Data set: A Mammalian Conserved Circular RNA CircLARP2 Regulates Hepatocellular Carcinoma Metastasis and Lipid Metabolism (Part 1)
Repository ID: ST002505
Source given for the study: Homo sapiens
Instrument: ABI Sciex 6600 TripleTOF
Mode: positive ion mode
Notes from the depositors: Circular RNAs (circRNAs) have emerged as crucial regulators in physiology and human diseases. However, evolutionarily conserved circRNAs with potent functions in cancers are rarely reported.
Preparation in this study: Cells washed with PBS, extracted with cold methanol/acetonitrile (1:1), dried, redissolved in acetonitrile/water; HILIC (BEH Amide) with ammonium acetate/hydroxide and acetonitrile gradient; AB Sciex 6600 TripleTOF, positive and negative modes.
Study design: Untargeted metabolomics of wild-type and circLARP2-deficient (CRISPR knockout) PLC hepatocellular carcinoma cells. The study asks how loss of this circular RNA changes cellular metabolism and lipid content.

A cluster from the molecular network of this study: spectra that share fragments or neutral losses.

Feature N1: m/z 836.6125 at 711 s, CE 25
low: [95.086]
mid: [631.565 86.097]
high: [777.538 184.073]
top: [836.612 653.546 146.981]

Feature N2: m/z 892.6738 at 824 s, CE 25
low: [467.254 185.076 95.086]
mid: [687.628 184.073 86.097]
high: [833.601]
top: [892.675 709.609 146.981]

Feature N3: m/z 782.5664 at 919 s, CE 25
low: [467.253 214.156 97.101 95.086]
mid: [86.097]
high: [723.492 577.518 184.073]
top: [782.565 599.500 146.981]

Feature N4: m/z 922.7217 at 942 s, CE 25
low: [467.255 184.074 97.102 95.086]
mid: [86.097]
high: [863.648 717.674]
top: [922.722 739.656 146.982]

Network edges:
N2 vs N1: delta m/z 56.061, +C4H8
N1 vs N3: delta m/z 54.046, +C4H6
N4 vs N1: delta m/z 86.109, +C6H14

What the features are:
N1: [M+Na]+ of PC 38:2, C46H88NO8P. This ion alone may not settle the call.
N2: Assigned ions: 833.601 C47H87NaO8P+, 146.981 C2H5NaO4P+. Likely formula C50H96NO8P ([M+Na]+, ion C50H96NNaO8P+). Class: Glycerophospholipids.
N3: Ion formula C42H82NNaO8P+; adduct and structure open. Class: Glycerophospholipids.
N4: [M+Na]+ of PC 44:1, C52H102NO8P. This ion alone may not settle the call.
